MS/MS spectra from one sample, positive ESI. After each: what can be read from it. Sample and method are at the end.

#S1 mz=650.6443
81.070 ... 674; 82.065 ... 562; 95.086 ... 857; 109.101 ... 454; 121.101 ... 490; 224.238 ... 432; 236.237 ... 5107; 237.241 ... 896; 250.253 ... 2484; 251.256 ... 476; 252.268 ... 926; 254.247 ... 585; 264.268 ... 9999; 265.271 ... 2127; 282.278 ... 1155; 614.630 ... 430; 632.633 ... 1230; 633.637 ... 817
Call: Cer 42:1;O2, C42H83NO3, [M+H]+; ceramide by its class-specific fragments. RT 536 s.
Peak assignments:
  m/z 81.070 C6H9+
  m/z 82.065 C5H8N+
  m/z 95.086 C7H11+
  m/z 109.101 C8H13+
  m/z 224.238 C15H30N+
  m/z 236.237 C16H30N+
  m/z 250.253 C17H32N+
  m/z 252.268 C17H34N+
  m/z 254.247 C16H32NO+
  m/z 264.268 C18H34N+
  m/z 282.278 C18H36NO+
  m/z 632.633 C42H82NO2+

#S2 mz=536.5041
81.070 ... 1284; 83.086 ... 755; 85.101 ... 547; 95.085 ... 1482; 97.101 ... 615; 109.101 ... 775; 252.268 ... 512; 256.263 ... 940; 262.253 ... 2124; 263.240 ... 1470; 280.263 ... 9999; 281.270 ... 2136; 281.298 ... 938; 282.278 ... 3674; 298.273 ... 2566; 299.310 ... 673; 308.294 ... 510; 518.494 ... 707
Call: C34H66NO3+; most likely C34H65NO3 as [M+H]+. No structure assigned. RT 539 s.
Peak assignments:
  m/z 81.070 C6H9+
  m/z 83.086 C6H11+
  m/z 85.101 C6H13+
  m/z 95.085 C7H11+
  m/z 97.101 C7H13+
  m/z 109.101 C8H13+
  m/z 252.268 C17H34N+
  m/z 256.263 C16H34NO+
  m/z 262.253 C18H32N+
  m/z 280.263 C18H34NO+
  m/z 282.278 C18H36NO+
  m/z 298.273 C18H36NO2+
  m/z 308.294 C20H38NO+
  m/z 518.494 C34H64NO2+

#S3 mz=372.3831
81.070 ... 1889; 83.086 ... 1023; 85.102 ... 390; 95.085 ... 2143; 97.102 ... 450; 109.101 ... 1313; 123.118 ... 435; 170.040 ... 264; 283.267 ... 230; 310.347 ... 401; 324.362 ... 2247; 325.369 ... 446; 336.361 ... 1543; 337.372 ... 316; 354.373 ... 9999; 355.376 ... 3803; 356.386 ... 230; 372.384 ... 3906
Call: C23H50NO2+; most likely C23H49NO2 as [M+H]+. No structure assigned. RT 556 s.
Peak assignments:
  m/z 81.070 C6H9+
  m/z 83.086 C6H11+
  m/z 95.085 C7H11+
  m/z 97.102 C7H13+
  m/z 109.101 C8H13+
  m/z 310.347 C21H44N+
  m/z 324.362 C22H46N+
  m/z 336.361 C23H46N+
  m/z 354.373 C23H48NO+
  m/z 372.384 precursor

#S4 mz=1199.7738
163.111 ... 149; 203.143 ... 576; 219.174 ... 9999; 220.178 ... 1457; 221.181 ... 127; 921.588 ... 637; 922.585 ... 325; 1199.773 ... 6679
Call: [M+Na]+ of C73H108O12: Antioxidant 1010, CC(C)(C)c1cc(CCC(=O)OCC(COC(=O)CCc2cc(C(C)(C)C)c(O)c(C(C)(C)C)c2)(COC(=O)CCc2cc(C(C)(C)C)c(O)c(C(C)(C)C)c2)COC(=O)CCc2cc(C(C)(C)C)c(O)c(C(C)(C)C)c2)cc(C(C)(C)C)c1O. RT 559 s.
Peak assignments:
  m/z 203.143 C14H19O+
  m/z 219.174 C15H23O+ (*Cc1cc(C(C)(C)C)c(O)c(C(C)(C)C)c1)
  m/z 1199.773 precursor
Candidates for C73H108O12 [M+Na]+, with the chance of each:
  Antioxidant 1010, CC(C)(C)c1cc(CCC(=O)OCC(COC(=O)CCc2cc(C(C)(C)C)c(O)c(C(C)(C)C)c2)(COC(=O)CCc2cc(C(C)(C)C)c(O)c(C(C)(C)C)c2)COC(=O)CCc2cc(C(C)(C)C)c(O)c(C(C)(C)C)c2)cc(C(C)(C)C)c1O, p=0.96
  other, p=0.04

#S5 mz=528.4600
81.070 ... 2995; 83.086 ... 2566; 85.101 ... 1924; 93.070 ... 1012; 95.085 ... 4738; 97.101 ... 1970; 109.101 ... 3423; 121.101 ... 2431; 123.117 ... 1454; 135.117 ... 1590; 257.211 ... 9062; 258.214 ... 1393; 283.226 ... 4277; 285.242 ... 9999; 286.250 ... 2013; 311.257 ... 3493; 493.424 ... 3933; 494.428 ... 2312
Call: [M+NH4]+ of DG 28:1, C31H58O5 (rule-based lipid annotation). Sum composition; the individual chains are not resolved. RT 561 s.
Peak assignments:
  m/z 81.070 C6H9+
  m/z 83.086 C6H11+
  m/z 85.101 C6H13+
  m/z 93.070 C7H9+
  m/z 95.085 C7H11+
  m/z 97.101 C7H13+
  m/z 109.101 C8H13+
  m/z 135.117 C10H15+
  m/z 257.211 C15H29O3+
  m/z 283.226 C17H31O3+
  m/z 285.242 C17H33O3+
  m/z 311.257 C19H35O3+
  m/z 493.424 C31H57O4+

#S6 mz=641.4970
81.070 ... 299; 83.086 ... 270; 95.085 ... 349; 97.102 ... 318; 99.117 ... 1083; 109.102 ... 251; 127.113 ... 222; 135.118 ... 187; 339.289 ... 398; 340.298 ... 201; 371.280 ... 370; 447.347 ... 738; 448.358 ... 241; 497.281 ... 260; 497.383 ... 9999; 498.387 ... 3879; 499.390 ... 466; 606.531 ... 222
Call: C37H69O8+; most likely C37H68O8 as [M+H]+. No structure assigned. Likely class: Carboxylic acids and derivatives. RT 563 s.
Peak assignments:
  m/z 99.117 C7H15+
  m/z 497.383 C29H53O6+
Candidates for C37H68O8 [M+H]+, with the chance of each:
  CCCCC(CC)C(=O)OCC(COC(=O)C(CC)CCCC)(COC(=O)C(CC)CCCC)COC(=O)C(CC)CCCC, p=0.27
  [3-octanoyloxy-2,2-bis(octanoyloxymethyl)propyl] octanoate, CCCCCCCC(=O)OCC(COC(=O)CCCCCCC)(COC(=O)CCCCCCC)COC(=O)CCCCCCC, p=0.12
  CCCC(CCC)C(=O)OCC(COC(=O)C(CCC)CCC)(COC(=O)C(CCC)CCC)COC(=O)C(CCC)CCC, p=0.05
  other, p=0.56

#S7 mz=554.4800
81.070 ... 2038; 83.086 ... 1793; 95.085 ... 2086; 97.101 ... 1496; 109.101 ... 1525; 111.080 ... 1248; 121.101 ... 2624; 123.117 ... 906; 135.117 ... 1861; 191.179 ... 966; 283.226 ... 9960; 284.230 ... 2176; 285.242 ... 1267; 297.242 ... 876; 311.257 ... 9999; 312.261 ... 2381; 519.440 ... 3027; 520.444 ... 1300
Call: Level 3: DG 14:1_16:1 | C33H60O5 | [M+NH4]+. RT 564 s.
Peak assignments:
  m/z 81.070 C6H9+
  m/z 83.086 C6H11+
  m/z 95.085 C7H11+
  m/z 97.101 C7H13+
  m/z 109.101 C8H13+
  m/z 111.080 C7H11O+
  m/z 135.117 C10H15+
  m/z 191.179 C14H23+
  m/z 283.226 C17H31O3+
  m/z 285.242 C17H33O3+
  m/z 297.242 C18H33O3+
  m/z 311.257 C19H35O3+
  m/z 519.440 C33H59O4+

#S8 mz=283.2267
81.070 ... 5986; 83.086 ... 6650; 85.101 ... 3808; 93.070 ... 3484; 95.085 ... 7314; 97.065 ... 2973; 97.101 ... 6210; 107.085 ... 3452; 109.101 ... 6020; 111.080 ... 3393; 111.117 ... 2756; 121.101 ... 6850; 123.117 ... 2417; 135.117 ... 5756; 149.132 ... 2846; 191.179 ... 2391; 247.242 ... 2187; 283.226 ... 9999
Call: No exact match. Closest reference: MG 18:1 ([M+H-H2O]+ 339.2894), shifted by -56.0626 (-C4H8). (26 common, 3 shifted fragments) That gives C17H31O3+. The scaffold is a hypothesis. Co-elutes with S7, which gives this ion as a fragment: possibly formed in the source. RT 565 s.
Peak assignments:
  m/z 81.070 C6H9+
  m/z 83.086 C6H11+
  m/z 85.101 C6H13+
  m/z 93.070 C7H9+
  m/z 95.085 C7H11+
  m/z 97.065 C6H9O+
  m/z 97.101 C7H13+
  m/z 107.085 C8H11+
  m/z 109.101 C8H13+
  m/z 111.080 C7H11O+
  m/z 111.117 C8H15+
  m/z 135.117 C10H15+
  m/z 149.132 C11H17+
  m/z 191.179 C14H23+
  m/z 283.226 precursor

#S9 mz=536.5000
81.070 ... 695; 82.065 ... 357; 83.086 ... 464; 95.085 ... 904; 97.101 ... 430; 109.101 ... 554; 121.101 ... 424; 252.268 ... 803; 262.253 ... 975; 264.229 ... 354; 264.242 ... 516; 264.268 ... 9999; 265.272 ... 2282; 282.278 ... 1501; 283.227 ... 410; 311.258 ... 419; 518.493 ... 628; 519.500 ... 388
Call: C34H66NO3+; most likely C34H65NO3 as [M+H]+. No structure assigned. Likely class: Sphingolipids. RT 569 s.
Peak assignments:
  m/z 81.070 C6H9+
  m/z 83.086 C6H11+
  m/z 95.085 C7H11+
  m/z 97.101 C7H13+
  m/z 109.101 C8H13+
  m/z 252.268 C17H34N+
  m/z 262.253 C18H32N+
  m/z 264.268 C18H34N+
  m/z 282.278 C18H36NO+
  m/z 283.227 C17H31O3+
  m/z 311.258 C19H35O3+
  m/z 518.493 C34H64NO2+

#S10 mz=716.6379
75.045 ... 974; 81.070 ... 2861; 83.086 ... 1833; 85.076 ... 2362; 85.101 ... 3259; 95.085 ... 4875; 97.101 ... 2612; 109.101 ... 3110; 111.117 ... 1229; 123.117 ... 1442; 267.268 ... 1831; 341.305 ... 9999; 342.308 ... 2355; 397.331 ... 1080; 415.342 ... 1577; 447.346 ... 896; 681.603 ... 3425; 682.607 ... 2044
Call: Best ion formula, uncertain: C42H86NO7+. RT 572 s.
Peak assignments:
  m/z 75.045 C3H7O2+
  m/z 81.070 C6H9+
  m/z 83.086 C6H11+
  m/z 85.101 C6H13+
  m/z 95.085 C7H11+
  m/z 97.101 C7H13+
  m/z 109.101 C8H13+
  m/z 111.117 C8H15+
  m/z 267.268 C18H35O+
  m/z 341.305 C21H41O3+
  m/z 415.342 C24H47O5+
  m/z 681.603 C42H81O6+

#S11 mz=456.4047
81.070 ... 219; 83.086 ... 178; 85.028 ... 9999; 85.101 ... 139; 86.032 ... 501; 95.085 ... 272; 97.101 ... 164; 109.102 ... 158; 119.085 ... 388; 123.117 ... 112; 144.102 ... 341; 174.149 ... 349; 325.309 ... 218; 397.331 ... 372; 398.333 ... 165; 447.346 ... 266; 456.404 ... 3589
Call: Level 3: CAR 20:0 | C27H53NO4 | [M+H]+. RT 573 s.
Peak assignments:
  m/z 85.028 C4H5O2+
  m/z 456.404 precursor

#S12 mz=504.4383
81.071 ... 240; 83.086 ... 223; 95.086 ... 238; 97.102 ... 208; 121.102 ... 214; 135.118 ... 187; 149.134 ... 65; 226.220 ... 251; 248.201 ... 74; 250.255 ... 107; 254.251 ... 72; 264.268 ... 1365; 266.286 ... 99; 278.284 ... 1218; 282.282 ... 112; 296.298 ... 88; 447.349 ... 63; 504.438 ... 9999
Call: C30H59NNaO3+; most likely C30H59NO3 as [M+Na]+. No structure assigned. Likely class: Fatty Acyls. Another ion of the same compound would help confirm this. RT 576 s.
Peak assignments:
  m/z 81.071 C6H9+
  m/z 83.086 C6H11+
  m/z 95.086 C7H11+
  m/z 97.102 C7H13+
  m/z 248.201 C16H26NO+
  m/z 264.268 C18H34N+
  m/z 278.284 C19H36N+
  m/z 504.438 precursor

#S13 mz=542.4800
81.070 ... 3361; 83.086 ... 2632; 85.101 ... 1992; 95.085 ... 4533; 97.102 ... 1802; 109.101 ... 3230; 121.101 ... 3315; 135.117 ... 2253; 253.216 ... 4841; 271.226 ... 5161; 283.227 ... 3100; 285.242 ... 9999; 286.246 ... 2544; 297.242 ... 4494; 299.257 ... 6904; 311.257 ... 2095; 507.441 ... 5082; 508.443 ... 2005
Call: Fragments are those of a diacylglycerol. Mass fits DG 29:1, C32H60O5, as [M+NH4]+. RT 577 s.
Peak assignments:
  m/z 81.070 C6H9+
  m/z 83.086 C6H11+
  m/z 85.101 C6H13+
  m/z 95.085 C7H11+
  m/z 97.102 C7H13+
  m/z 109.101 C8H13+
  m/z 135.117 C10H15+
  m/z 253.216 C16H29O2+
  m/z 271.226 C16H31O3+
  m/z 283.227 C17H31O3+
  m/z 285.242 C17H33O3+
  m/z 297.242 C18H33O3+
  m/z 299.257 C18H35O3+
  m/z 311.257 C19H35O3+
  m/z 507.441 C32H59O4+

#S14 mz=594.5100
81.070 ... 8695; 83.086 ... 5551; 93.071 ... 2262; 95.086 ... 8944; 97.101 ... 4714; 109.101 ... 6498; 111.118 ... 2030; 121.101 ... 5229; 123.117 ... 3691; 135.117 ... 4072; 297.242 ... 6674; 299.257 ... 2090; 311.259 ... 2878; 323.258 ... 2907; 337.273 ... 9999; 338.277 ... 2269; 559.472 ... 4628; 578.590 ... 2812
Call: DG 33:3, C36H64O5, [M+NH4]+; diacylglycerol by its class-specific fragments. RT 581 s.
Peak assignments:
  m/z 81.070 C6H9+
  m/z 83.086 C6H11+
  m/z 93.071 C7H9+
  m/z 95.086 C7H11+
  m/z 97.101 C7H13+
  m/z 109.101 C8H13+
  m/z 135.117 C10H15+
  m/z 297.242 C18H33O3+
  m/z 299.257 C18H35O3+
  m/z 311.259 C19H35O3+
  m/z 323.258 C20H35O3+
  m/z 337.273 C21H37O3+
  m/z 559.472 C36H63O4+

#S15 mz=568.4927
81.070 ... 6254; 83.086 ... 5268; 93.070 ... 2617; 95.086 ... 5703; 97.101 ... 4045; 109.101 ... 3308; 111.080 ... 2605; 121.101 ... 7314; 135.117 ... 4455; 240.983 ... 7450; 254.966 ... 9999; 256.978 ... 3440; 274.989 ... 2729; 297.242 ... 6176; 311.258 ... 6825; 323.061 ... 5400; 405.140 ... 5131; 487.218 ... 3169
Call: Level 3: DG 15:1_16:1 | C34H62O5 | [M+NH4]+. RT 583 s.
Peak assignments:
  m/z 81.070 C6H9+
  m/z 83.086 C6H11+
  m/z 93.070 C7H9+
  m/z 95.086 C7H11+
  m/z 97.101 C7H13+
  m/z 109.101 C8H13+
  m/z 111.080 C7H11O+
  m/z 135.117 C10H15+
  m/z 297.242 C18H33O3+
  m/z 311.258 C19H35O3+

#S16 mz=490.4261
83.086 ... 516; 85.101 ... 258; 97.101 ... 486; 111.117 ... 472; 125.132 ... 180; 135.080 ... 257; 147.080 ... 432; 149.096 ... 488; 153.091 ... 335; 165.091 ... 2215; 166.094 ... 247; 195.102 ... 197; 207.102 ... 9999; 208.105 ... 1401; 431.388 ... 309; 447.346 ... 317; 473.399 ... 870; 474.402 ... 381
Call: Level 2: alpha-TOCHOPHERYL ACETATE | C31H52O3 | [M+NH4]+ | CC(=O)Oc1c(C)c(C)c2c(c1C)CCC(C)(CCCC(C)CCCC(C)CCCC(C)C)O2 Branching and double-bond position are not determined by this spectrum. Class: Lipids and lipid-like molecules > Prenol lipids. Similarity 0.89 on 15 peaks. RT 585 s.
Peak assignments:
  m/z 83.086 C6H11+
  m/z 85.101 C6H13+
  m/z 97.101 C7H13+
  m/z 111.117 C8H15+
  m/z 125.132 C9H17+
  m/z 135.080 C9H11O+
  m/z 147.080 C10H11O+
  m/z 149.096 C10H13O+
  m/z 153.091 C9H13O2+
  m/z 165.091 C10H13O2+
  m/z 195.102 C11H15O3+
  m/z 207.102 C12H15O3+
  m/z 431.388 C29H51O2+

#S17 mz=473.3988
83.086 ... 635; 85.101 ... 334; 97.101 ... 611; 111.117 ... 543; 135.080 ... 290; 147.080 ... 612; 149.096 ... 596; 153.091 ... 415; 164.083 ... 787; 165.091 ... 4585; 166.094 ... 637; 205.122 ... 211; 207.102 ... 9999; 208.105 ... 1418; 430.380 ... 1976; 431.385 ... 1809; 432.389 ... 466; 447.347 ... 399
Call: Tentative: alpha-TOCHOPHERYL ACETATE (C31H52O3, [M+H]+), c1(C)c2c(c(C)c(C)c1OC(C)=O)OC(C)(CCCC(C)CCCC(C)CCCC(C)C)CC2, or a close isomer. The spectrum does not place double bonds or branches. Class: Prenol lipids. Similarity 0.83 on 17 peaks. RT 585 s.
Peak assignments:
  m/z 83.086 C6H11+
  m/z 85.101 C6H13+
  m/z 97.101 C7H13+
  m/z 111.117 C8H15+
  m/z 135.080 C9H11O+
  m/z 147.080 C10H11O+
  m/z 149.096 C10H13O+
  m/z 153.091 C9H13O2+
  m/z 165.091 C10H13O2+
  m/z 207.102 C12H15O3+

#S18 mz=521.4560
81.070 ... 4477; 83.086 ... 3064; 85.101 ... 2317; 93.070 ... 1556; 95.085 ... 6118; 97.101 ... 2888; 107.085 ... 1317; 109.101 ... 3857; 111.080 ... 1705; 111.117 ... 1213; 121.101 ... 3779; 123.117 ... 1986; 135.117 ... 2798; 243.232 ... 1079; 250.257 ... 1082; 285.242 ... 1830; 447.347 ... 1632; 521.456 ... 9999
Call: Ion formula C33H61O4+; adduct and structure open. Likely class: Glycerolipids. RT 587 s.
Peak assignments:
  m/z 81.070 C6H9+
  m/z 83.086 C6H11+
  m/z 85.101 C6H13+
  m/z 93.070 C7H9+
  m/z 95.085 C7H11+
  m/z 97.101 C7H13+
  m/z 107.085 C8H11+
  m/z 109.101 C8H13+
  m/z 111.080 C7H11O+
  m/z 111.117 C8H15+
  m/z 135.117 C10H15+
  m/z 243.232 C15H31O2+
  m/z 285.242 C17H33O3+
  m/z 521.456 precursor

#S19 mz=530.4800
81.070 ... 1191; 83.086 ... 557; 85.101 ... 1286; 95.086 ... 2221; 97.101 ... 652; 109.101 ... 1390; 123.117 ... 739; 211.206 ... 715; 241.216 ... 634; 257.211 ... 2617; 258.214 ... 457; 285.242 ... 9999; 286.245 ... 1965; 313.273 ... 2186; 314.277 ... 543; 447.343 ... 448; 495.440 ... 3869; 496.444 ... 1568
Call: Head-group and chain ions give diacylglycerol: DG 14:0_14:0, C31H60O5, [M+NH4]+. RT 590 s.
Peak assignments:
  m/z 81.070 C6H9+
  m/z 83.086 C6H11+
  m/z 85.101 C6H13+
  m/z 95.086 C7H11+
  m/z 97.101 C7H13+
  m/z 109.101 C8H13+
  m/z 211.206 C14H27O+
  m/z 241.216 C15H29O2+
  m/z 257.211 C15H29O3+
  m/z 285.242 C17H33O3+
  m/z 313.273 C19H37O3+
  m/z 495.440 C31H59O4+

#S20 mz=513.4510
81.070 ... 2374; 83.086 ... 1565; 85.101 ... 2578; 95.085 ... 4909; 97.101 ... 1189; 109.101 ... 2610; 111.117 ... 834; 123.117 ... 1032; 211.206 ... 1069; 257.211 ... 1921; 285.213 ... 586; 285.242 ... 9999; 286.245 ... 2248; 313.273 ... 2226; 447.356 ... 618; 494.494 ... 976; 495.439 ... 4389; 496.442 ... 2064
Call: Ion formula C31H61O5+; adduct and structure open. Another ion of the same compound would help confirm this. RT 590 s.
Peak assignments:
  m/z 81.070 C6H9+
  m/z 83.086 C6H11+
  m/z 85.101 C6H13+
  m/z 95.085 C7H11+
  m/z 97.101 C7H13+
  m/z 109.101 C8H13+
  m/z 111.117 C8H15+
  m/z 211.206 C14H27O+
  m/z 257.211 C15H29O3+
  m/z 285.242 C17H33O3+
  m/z 313.273 C19H37O3+
  m/z 495.439 C31H59O4+

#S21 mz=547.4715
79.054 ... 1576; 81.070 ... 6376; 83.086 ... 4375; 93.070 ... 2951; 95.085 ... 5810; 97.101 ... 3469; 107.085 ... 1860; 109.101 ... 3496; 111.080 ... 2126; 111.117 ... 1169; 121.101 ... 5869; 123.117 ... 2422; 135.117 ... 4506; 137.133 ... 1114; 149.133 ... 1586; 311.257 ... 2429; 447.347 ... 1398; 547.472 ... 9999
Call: Ion formula C35H63O4+; adduct and structure open. Likely class: Glycerolipids. RT 597 s.
Peak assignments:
  m/z 79.054 C6H7+
  m/z 81.070 C6H9+
  m/z 83.086 C6H11+
  m/z 93.070 C7H9+
  m/z 95.085 C7H11+
  m/z 97.101 C7H13+
  m/z 107.085 C8H11+
  m/z 109.101 C8H13+
  m/z 111.080 C7H11O+
  m/z 111.117 C8H15+
  m/z 135.117 C10H15+
  m/z 137.133 C10H17+
  m/z 149.133 C11H17+
  m/z 311.257 C19H35O3+
  m/z 447.347 C28H47O4+
  m/z 547.472 precursor

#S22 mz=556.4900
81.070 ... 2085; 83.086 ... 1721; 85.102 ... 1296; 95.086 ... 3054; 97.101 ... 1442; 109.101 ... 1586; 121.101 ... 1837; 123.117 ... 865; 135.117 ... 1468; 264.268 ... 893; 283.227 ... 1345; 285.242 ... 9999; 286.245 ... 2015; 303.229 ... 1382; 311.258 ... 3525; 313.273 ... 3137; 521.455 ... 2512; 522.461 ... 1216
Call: C33H62O5, [M+NH4]+: DG 14:0_16:1 or an isomer (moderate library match). RT 598 s.
Peak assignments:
  m/z 81.070 C6H9+
  m/z 83.086 C6H11+
  m/z 85.102 C6H13+
  m/z 95.086 C7H11+
  m/z 97.101 C7H13+
  m/z 109.101 C8H13+
  m/z 135.117 C10H15+
  m/z 283.227 C17H31O3+
  m/z 285.242 C17H33O3+
  m/z 311.258 C19H35O3+
  m/z 313.273 C19H37O3+

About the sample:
Listed for the study as a whole: Homo sapiens, Propionibacterium acnes
Instrument: Q Exactive
Preparation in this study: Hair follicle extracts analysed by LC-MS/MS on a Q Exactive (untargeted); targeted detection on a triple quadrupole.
Data set: hair follicles propimycin detection
Accession: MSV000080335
